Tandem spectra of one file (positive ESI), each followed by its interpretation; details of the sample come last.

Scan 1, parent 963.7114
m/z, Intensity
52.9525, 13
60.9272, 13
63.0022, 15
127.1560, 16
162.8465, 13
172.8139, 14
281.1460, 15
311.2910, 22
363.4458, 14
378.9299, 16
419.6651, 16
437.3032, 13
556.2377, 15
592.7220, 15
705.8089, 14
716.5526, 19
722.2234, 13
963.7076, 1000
Not annotated. Retention 12.2 min.

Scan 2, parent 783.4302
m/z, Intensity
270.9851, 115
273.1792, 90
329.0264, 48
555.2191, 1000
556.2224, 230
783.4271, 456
Unassigned. Retention 12.3 min.

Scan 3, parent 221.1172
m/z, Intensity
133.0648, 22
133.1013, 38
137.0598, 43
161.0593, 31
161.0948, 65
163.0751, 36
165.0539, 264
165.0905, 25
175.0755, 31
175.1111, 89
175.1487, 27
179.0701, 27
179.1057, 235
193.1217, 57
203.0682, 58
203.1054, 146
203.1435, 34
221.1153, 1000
Ion formula C13H17O3+; adduct and structure open. Confidence 1.00. Retention 14.9 min.

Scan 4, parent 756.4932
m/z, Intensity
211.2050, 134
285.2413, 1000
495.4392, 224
sulfoquinovosyldiacylglycerol; SQDG 14:0_14:0; C37H70O12S; [M+NH4]+. Retention 12.2 min.

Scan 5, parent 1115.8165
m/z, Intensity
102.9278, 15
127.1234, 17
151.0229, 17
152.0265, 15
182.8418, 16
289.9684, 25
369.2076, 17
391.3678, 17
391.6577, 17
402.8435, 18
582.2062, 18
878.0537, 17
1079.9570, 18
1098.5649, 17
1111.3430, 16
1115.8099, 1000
Unassigned. Retention 13.0 min.

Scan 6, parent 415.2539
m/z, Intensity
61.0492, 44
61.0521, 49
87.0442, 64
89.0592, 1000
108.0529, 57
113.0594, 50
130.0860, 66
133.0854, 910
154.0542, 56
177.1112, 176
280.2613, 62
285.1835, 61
Nonaethylene glycol, OCCOCCOCCOCCOCCOCCOCCOCCOCCO or a close isomer (C18H38O10, [M+H]+). Confidence 0.92. Retention 14.7 min.
Possible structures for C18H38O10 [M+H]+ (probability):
Nonaethylene glycol, OCCOCCOCCOCCOCCOCCOCCOCCOCCO, p=0.45
other, p=0.55

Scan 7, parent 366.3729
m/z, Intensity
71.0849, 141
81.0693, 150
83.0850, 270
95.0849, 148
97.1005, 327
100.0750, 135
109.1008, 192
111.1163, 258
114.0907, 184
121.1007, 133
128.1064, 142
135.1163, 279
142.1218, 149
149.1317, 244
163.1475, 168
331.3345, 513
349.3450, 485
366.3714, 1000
Likely formula C24H47NO ([M+H]+, ion C24H48NO+). Likely class: Fatty Acyls. Confidence 0.96. Retention 12.2 min.

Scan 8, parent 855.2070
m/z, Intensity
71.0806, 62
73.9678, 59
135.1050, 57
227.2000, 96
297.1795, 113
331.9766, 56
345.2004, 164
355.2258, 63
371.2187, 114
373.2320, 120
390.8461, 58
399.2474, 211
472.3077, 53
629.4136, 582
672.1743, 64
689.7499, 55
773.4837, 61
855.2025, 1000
No annotation. Retention 12.3 min.

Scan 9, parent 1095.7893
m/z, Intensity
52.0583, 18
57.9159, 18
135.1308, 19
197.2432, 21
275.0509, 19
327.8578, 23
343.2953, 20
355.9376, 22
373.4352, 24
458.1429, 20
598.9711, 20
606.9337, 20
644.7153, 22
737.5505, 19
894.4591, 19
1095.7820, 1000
Unassigned. Retention 11.6 min.

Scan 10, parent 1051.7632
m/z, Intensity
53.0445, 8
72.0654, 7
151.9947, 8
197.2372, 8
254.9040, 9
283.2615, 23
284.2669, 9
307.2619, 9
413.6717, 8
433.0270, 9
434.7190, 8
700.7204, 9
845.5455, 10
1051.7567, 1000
Not annotated. Retention 11.7 min.

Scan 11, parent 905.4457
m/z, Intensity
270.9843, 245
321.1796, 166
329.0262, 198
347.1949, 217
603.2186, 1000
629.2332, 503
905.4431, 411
No confident match or formula. Retention 12.8 min.

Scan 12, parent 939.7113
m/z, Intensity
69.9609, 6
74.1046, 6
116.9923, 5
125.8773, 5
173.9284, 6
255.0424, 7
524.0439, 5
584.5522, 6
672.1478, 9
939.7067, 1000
Unassigned. Retention 13.8 min.

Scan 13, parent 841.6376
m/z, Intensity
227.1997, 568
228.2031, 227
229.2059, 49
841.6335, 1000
Not annotated. Retention 11.8 min.

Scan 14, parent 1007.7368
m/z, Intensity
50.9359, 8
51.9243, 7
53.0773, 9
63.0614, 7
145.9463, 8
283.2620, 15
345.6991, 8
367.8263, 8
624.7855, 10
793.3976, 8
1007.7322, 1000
Unknown. Retention 11.8 min.

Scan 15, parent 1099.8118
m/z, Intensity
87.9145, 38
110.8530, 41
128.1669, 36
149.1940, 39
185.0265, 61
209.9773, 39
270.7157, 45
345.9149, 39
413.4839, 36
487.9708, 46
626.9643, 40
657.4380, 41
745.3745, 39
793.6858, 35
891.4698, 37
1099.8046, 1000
Unassigned. Retention 13.3 min.

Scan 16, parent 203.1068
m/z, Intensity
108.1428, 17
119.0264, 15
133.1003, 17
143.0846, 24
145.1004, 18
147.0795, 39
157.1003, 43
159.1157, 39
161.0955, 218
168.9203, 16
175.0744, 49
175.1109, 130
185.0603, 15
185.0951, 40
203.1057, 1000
Ion formula C13H15O2+; adduct and structure open. Confidence 1.00. Retention 15.2 min.

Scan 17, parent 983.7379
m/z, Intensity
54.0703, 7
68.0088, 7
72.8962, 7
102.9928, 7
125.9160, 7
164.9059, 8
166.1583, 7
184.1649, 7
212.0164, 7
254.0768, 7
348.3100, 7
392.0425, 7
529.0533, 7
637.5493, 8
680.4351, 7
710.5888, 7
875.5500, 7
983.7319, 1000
Not annotated. Retention 13.6 min.

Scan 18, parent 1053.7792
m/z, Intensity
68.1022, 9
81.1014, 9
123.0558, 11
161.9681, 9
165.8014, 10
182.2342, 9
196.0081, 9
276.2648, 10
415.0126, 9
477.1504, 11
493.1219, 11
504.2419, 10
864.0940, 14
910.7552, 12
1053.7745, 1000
Unassigned. Retention 13.4 min.

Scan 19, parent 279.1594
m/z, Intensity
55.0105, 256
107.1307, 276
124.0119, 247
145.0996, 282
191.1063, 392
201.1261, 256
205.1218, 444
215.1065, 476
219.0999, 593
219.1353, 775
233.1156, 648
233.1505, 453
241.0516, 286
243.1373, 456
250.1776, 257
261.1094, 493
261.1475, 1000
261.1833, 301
Ion formula C16H23O4+; adduct and structure open. Confidence 0.98. Retention 15.1 min.

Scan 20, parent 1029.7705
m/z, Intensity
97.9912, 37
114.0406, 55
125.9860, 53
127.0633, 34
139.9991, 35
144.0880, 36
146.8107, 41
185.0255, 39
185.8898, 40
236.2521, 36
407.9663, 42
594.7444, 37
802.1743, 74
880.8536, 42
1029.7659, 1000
Unknown. Retention 13.4 min.

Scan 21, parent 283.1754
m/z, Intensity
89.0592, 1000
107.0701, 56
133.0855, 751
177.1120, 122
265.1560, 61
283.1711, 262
Ion formula C12H27O7+; adduct and structure open. Likely class: Organooxygen compounds. Possibly formed in the source. Confidence 1.00. Retention 15.8 min.

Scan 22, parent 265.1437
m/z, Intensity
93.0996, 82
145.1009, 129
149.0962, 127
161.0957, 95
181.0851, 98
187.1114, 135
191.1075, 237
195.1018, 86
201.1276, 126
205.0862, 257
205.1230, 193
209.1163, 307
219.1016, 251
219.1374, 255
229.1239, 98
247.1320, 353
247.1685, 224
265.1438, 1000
Likely formula C15H20O4 ([M+H]+, ion C15H21O4+). Confidence 0.92. Retention 15.1 min.

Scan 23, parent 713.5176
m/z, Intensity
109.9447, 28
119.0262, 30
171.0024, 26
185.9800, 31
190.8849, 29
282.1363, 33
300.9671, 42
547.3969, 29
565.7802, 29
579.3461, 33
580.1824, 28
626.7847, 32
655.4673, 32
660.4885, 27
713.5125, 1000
Unassigned. Retention 12.0 min.

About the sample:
Source given for the study: environmental samples
Acquired on: LTQ Orbitrap Elite
Sample metadata: extract: PPL solid-phase extraction; setting: surf zone; material: seawater or river water; site: Border Field; method: LC-MS/MS positive mode, LTQ Orbitrap Elite; latitude and longitude as deposited: 32.54 N, 117.13 W
Study: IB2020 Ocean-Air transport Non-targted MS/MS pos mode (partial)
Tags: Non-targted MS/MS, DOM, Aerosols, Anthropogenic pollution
